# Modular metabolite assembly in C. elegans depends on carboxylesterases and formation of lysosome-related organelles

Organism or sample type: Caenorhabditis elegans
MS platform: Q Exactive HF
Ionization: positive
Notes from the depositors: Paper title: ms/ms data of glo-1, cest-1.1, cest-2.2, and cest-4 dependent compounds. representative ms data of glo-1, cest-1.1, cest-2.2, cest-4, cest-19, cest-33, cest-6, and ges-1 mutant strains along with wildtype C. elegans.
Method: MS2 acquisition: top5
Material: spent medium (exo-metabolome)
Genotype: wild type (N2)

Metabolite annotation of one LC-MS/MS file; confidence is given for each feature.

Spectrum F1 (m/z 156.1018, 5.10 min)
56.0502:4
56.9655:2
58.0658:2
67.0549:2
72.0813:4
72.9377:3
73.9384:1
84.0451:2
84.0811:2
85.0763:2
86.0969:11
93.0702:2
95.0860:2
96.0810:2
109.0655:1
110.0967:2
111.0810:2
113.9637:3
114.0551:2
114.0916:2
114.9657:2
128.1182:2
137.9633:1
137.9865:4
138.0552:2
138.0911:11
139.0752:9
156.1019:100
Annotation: Composition C8H14NO2+; not identified further.
Peaks:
  56.0502: C3H6N+
  58.0658: C3H8N+
  67.0549: C5H7+
  72.0813: C4H10N+
  84.0451: C4H6NO+
  84.0811: C5H10N+
  86.0969: C5H12N+
  93.0702: C7H9+
  95.0860: C7H11+
  96.0810: C6H10N+
  109.0655: C7H9O+
  110.0967: C7H12N+
  111.0810: C7H11O+
  114.0551: C5H8NO2+
  114.0916: C6H12NO+
  138.0911: C8H12NO+
  139.0752: C8H11O2+
  156.1019: precursor

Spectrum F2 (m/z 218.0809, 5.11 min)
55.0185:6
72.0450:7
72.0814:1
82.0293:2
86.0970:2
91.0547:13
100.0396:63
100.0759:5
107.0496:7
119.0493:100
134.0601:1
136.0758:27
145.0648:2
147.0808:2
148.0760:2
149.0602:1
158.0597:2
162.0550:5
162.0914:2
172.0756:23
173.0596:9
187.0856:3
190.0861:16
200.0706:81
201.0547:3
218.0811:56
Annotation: Composition C12H12NO3+; not identified further.
Peaks:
  55.0185: C3H3O+
  72.0450: C3H6NO+
  91.0547: C7H7+
  100.0396: C4H6NO2+
  107.0496: C7H7O+
  119.0493: C8H7O+
  136.0758: C8H10NO+
  162.0550: C9H8NO2+
  172.0756: C11H10NO+
  173.0596: C11H9O2+
  190.0861: C11H12NO2+
  200.0706: C12H10NO2+
  218.0811: precursor

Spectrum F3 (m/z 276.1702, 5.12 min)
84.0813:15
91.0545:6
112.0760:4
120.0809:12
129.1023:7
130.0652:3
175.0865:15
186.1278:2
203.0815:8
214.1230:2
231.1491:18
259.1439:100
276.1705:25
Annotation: Composition C15H22N3O2+; not identified further. Likely class: Carboxylic acids and derivatives.
Chance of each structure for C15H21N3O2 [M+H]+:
  3-(4-aminobutyl)-6-benzylpiperazine-2,5-dione, NCCCCC1NC(=O)C(Cc2ccccc2)NC1=O (0.11)
  other (0.89)
Peaks:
  84.0813: C5H10N+
  91.0545: C7H7+
  120.0809: C8H10N+
  129.1023: C6H13N2O+
  175.0865: C10H11N2O+
  203.0815: C11H11N2O2+
  231.1491: C14H19N2O+
  259.1439: C15H19N2O2+
  276.1705: precursor

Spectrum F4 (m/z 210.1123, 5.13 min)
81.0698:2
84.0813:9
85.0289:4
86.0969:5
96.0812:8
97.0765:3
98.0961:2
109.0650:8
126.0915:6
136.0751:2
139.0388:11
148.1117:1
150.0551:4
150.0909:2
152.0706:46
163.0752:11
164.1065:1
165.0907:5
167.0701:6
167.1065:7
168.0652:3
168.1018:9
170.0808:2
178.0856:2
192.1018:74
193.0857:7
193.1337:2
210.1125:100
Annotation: Likely formula C11H15NO3 ([M+H]+, ion C11H16NO3+). Likely class: Pyrans.
Peaks:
  84.0813: C5H10N+
  85.0289: C4H5O2+
  86.0969: C5H12N+
  96.0812: C6H10N+
  109.0650: C7H9O+
  126.0915: C7H12NO+
  139.0388: C7H7O3+
  150.0551: C8H8NO2+
  152.0706: C8H10NO2+
  163.0752: C10H11O2+
  165.0907: C10H13O2+
  167.0701: C9H11O3+
  167.1065: C10H15O2+
  168.1018: C9H14NO2+
  192.1018: C11H14NO2+
  193.0857: C11H13O3+
  210.1125: precursor

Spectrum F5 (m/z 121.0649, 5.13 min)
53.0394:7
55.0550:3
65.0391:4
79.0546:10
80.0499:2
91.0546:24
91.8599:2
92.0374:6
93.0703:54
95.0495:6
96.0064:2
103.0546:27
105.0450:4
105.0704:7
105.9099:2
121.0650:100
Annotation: Composition C8H9O+; not identified further. Likely class: Benzene and substituted derivatives.
Peaks:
  53.0394: C4H5+
  55.0550: C4H7+
  65.0391: C5H5+
  79.0546: C6H7+
  91.0546: C7H7+
  93.0703: C7H9+
  95.0495: C6H7O+
  103.0546: C8H7+
  121.0650: precursor

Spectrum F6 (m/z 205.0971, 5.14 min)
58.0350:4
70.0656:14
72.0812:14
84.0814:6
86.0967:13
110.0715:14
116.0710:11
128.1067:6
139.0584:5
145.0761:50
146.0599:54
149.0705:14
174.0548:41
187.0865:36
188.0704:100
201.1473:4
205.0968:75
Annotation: Composition C11H13N2O2+; not identified further. Likely class: Indoles and derivatives.
Chance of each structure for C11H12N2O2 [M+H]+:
  Tryptophan, NC(Cc1c[nH]c2ccccc12)C(=O)O (0.21)
  2-(5-hydroxy-1H-indol-3-yl)-N-methylacetamide, CNC(=O)Cc1c[nH]c2ccc(O)cc12 (0.03)
  other (0.76)
Peaks:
  70.0656: C4H8N+
  84.0814: C5H10N+
  116.0710: C5H10NO2+
  145.0761: C9H9N2+
  146.0599: C9H8NO+
  149.0705: C8H9N2O+
  174.0548: C10H8NO2+
  187.0865: C11H11N2O+
  188.0704: C11H10NO2+
  205.0968: precursor

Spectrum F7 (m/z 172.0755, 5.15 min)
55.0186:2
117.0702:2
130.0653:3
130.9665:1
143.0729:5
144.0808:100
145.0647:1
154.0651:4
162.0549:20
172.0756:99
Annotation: Composition C11H10NO+; not identified further. Possibly formed in the source. Co-elutes with F2, which gives this ion as a fragment: possibly formed in the source.
Peaks:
  144.0808: C10H10N+
  172.0756: precursor

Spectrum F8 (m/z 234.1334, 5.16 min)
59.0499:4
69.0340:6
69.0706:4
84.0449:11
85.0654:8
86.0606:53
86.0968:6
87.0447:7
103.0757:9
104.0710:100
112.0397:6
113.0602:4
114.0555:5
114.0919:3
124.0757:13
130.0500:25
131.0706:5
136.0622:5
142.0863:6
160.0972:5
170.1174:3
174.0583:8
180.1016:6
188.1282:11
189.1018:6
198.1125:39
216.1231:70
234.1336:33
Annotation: [M+H]+ of C10H19NO5. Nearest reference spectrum Hopantenic acid, CC(C)(CO)C(O)C(=O)NCCCC(=O)O; the fit is partial, so an isomer is as likely. Class: Organic acids and derivatives > Carboxylic acids and derivatives.
Peaks:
  59.0499: C3H7O+
  69.0340: C4H5O+
  69.0706: C5H9+
  84.0449: C4H6NO+
  85.0654: C5H9O+
  86.0606: C4H8NO+
  87.0447: C4H7O2+
  103.0757: C5H11O2+
  104.0710: C4H10NO2+
  112.0397: C5H6NO2+
  113.0602: C6H9O2+
  130.0500: C5H8NO3+
  131.0706: C6H11O3+
  180.1016: C10H14NO2+
  198.1125: C10H16NO3+
  216.1231: C10H18NO4+
  234.1336: precursor

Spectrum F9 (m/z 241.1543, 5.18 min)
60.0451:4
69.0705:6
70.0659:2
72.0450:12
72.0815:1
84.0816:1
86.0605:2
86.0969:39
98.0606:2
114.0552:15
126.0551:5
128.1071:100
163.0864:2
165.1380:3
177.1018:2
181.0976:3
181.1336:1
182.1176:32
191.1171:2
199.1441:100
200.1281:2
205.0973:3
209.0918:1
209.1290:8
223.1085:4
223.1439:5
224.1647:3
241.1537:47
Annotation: Composition C12H21N2O3+; not identified further.
Peaks:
  60.0451: C2H6NO+
  69.0705: C5H9+
  72.0450: C3H6NO+
  86.0969: C5H12N+
  114.0552: C5H8NO2+
  126.0551: C6H8NO2+
  128.1071: C7H14NO+
  182.1176: C10H16NO2+
  199.1441: C10H19N2O2+
  209.1290: C11H17N2O2+
  223.1439: C12H19N2O2+
  241.1537: precursor

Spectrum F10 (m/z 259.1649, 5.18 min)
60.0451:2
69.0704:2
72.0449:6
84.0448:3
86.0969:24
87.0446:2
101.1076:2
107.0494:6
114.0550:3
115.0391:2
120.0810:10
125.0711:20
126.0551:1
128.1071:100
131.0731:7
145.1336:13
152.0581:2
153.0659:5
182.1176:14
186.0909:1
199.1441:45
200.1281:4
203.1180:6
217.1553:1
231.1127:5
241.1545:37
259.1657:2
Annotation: Likely formula C12H22N2O4 ([M+H]+, ion C12H23N2O4+).
Chance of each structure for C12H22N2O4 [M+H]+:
  CC(=O)NCCCCCNC(=O)CCCC(=O)O (in silico) (0.17)
  other (0.83)
Peaks:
  72.0449: C3H6NO+
  86.0969: C5H12N+
  107.0494: C7H7O+
  120.0810: C8H10N+
  125.0711: C6H9N2O+
  128.1071: C7H14NO+
  145.1336: C7H17N2O+
  182.1176: C10H16NO2+
  199.1441: C10H19N2O2+
  241.1545: C12H21N2O3+
  259.1657: precursor

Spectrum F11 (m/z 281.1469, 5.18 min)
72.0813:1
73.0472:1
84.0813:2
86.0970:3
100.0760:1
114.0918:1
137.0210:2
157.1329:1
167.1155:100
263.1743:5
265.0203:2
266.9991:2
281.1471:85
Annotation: Likely formula C12H22N2O4 ([M+Na]+, ion C12H22N2NaO4+).
Chance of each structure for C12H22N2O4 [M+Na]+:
  CC(=O)NCCCCCNC(=O)CCCC(=O)O (in silico) (0.24)
  other (0.76)
Peaks:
  167.1155: C7H16N2NaO+
  281.1471: precursor

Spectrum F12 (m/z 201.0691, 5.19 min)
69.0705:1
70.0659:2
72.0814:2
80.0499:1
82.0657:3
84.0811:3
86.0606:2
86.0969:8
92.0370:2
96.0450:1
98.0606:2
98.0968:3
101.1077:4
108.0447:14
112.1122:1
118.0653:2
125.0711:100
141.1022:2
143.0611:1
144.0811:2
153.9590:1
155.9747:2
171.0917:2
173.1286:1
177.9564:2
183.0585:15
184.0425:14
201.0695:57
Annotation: Composition C8H13N2O2S+; not identified further.
Peaks:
  86.0969: C5H12N+
  101.1077: C5H13N2+
  108.0447: C6H6NO+
  125.0711: C6H9N2O+
  183.0585: C8H11N2OS+
  184.0425: C8H10NO2S+
  201.0695: precursor

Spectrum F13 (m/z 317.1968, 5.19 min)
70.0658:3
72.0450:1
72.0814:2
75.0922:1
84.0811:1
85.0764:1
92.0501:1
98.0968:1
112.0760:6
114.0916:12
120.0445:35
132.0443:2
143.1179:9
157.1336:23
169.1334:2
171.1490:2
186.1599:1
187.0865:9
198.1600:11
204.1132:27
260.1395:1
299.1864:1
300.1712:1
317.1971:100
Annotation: Best ion formula, uncertain: C17H25N4O2+.
Chance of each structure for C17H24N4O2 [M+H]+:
  CC(=O)NCCCCN1CCCN2C(=O)c3ccccc3NC12 (in silico) (0.16)
  other (0.84)
Peaks:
  70.0658: C4H8N+
  72.0814: C4H10N+
  84.0811: C5H10N+
  112.0760: C6H10NO+
  114.0916: C6H12NO+
  120.0445: C7H6NO+
  132.0443: C8H6NO+
  143.1179: C7H15N2O+
  157.1336: C8H17N2O+
  169.1334: C9H17N2O+
  171.1490: C9H19N2O+
  186.1599: C9H20N3O+
  187.0865: C11H11N2O+
  198.1600: C10H20N3O+
  204.1132: C11H14N3O+
  317.1971: precursor

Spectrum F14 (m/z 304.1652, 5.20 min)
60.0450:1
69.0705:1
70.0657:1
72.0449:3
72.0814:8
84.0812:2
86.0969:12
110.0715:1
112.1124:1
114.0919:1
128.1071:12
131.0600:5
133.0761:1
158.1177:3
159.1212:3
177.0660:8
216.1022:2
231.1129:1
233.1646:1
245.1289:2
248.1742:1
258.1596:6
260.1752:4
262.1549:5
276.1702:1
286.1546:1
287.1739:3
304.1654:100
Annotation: Likely formula C16H21N3O3 ([M+H]+, ion C16H22N3O3+).
Peaks:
  60.0450: C2H6NO+
  69.0705: C5H9+
  70.0657: C4H8N+
  72.0449: C3H6NO+
  72.0814: C4H10N+
  84.0812: C5H10N+
  86.0969: C5H12N+
  110.0715: C5H8N3+
  112.1124: C7H14N+
  114.0919: C6H12NO+
  128.1071: C7H14NO+
  131.0600: C8H7N2+
  133.0761: C8H9N2+
  158.1177: C8H16NO2+
  177.0660: C9H9N2O2+
  216.1022: C13H14NO2+
  231.1129: C13H15N2O2+
  233.1646: C14H21N2O+
  245.1289: C14H17N2O2+
  262.1549: C14H20N3O2+
  304.1654: precursor

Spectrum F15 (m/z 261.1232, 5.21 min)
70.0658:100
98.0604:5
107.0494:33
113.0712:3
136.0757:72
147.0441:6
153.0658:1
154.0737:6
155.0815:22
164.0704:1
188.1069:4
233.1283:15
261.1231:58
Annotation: [M+H]+, C14H16N2O3, O=C1C(Cc2ccc(O)cc2)N=C(O)C2CCCN12, cyclo(tyrosyl-prolyl) [level 2] Regioisomers cannot be ruled out by MS2. Belongs to Organic acids and derivatives / Carboxylic acids and derivatives.
Peaks:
  70.0658: C4H8N+ pyrrolinium (proline/pyrrolidine immonium)
  98.0604: C5H8NO+
  107.0494: C7H7O+ hydroxybenzyl
  113.0712: C5H9N2O+
  136.0757: C8H10NO+ tyrosine immonium
  147.0441: C9H7O2+
  155.0815: C7H11N2O2+ (*C1N=C(O)C2CCCN2C1=O)
  188.1069: C12H14NO+
  233.1283: C13H17N2O2+
  261.1231: precursor

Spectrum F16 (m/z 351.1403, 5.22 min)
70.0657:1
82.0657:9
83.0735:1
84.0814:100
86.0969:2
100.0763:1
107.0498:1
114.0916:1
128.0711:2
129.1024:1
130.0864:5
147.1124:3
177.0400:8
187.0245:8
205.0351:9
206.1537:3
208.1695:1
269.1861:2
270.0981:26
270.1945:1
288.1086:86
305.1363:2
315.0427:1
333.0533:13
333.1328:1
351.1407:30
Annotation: Likely formula C14H26N2O4S2 ([M+H]+, ion C14H27N2O4S2+).
Peaks:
  82.0657: C5H8N+
  84.0814: C5H10N+
  130.0864: C6H12NO2+
  177.0400: C7H13OS2+
  187.0245: C8H11OS2+
  205.0351: C8H13O2S2+
  270.0981: C13H20NOS2+
  288.1086: C13H22NO2S2+
  351.1407: precursor

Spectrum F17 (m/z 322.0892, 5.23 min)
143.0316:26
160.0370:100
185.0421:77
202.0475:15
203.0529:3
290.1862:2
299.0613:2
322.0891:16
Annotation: Likely formula C13H17NO7 ([M+Na]+, ion C13H17NNaO7+).
Chance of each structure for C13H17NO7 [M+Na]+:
  anthraniloyl-O-glucose, Nc1ccccc1C(=O)OC1OC(CO)C(O)C(O)C1O (0.26)
  O=C(O)c1ccccc1NC1OC(CO)C(O)C(O)C1O (0.07)
  other (0.67)
Peaks:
  143.0316: C4H8NaO4+
  160.0370: C7H7NNaO2+
  185.0421: C6H10NaO5+
  202.0475: C9H9NNaO3+
  322.0891: precursor

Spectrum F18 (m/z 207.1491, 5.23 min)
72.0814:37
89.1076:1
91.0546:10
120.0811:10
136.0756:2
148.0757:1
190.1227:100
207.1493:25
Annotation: Likely formula C12H18N2O ([M+H]+, ion C12H19N2O+). Likely class: Benzene and substituted derivatives.
Chance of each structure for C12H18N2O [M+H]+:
  N-(4-aminobutyl)-2-phenylacetamide, NCCCCNC(=O)Cc1ccccc1 (in silico) (0.22)
  other (0.78)
Peaks:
  72.0814: C4H10N+
  91.0546: C7H7+
  120.0811: C8H10N+
  190.1227: C12H16NO+
  207.1493: precursor

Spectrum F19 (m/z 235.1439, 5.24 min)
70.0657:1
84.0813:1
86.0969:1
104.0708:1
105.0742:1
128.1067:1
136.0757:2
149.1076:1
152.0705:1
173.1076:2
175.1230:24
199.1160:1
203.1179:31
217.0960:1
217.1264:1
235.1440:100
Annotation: Composition C13H19N2O2+; not identified further.
Peaks:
  86.0969: C5H12N+
  136.0757: C8H10NO+
  173.1076: C11H13N2+
  175.1230: C11H15N2+
  203.1179: C12H15N2O+
  235.1440: precursor

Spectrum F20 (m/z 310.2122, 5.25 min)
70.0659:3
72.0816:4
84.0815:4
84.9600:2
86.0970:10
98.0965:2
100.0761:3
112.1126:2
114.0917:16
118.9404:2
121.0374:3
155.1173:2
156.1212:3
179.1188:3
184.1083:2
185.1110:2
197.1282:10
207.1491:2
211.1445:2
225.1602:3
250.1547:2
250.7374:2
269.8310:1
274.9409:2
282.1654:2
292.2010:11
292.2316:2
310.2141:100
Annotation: Composition C16H28N3O3+; not identified further.
Peaks:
  70.0659: C4H8N+
  72.0816: C4H10N+
  84.0815: C5H10N+
  86.0970: C5H12N+
  98.0965: C6H12N+
  100.0761: C5H10NO+
  112.1126: C7H14N+
  114.0917: C6H12NO+
  179.1188: C10H15N2O+
  184.1083: C8H14N3O2+
  197.1282: C10H17N2O2+
  207.1491: C12H19N2O+
  211.1445: C11H19N2O2+
  225.1602: C12H21N2O2+
  310.2141: precursor

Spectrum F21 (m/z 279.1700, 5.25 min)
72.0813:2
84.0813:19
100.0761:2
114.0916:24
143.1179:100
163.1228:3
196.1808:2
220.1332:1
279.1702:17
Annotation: Composition C15H23N2O3+; not identified further.
Peaks:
  84.0813: C5H10N+
  114.0916: C6H12NO+
  143.1179: C7H15N2O+
  279.1702: precursor

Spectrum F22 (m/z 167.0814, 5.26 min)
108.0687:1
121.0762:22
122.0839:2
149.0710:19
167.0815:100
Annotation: Likely formula C8H10N2O2 ([M+H]+, ion C8H11N2O2+).
Peaks:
  121.0762: C7H9N2+
  122.0839: C7H10N2+•
  149.0710: C8H9N2O+
  167.0815: precursor
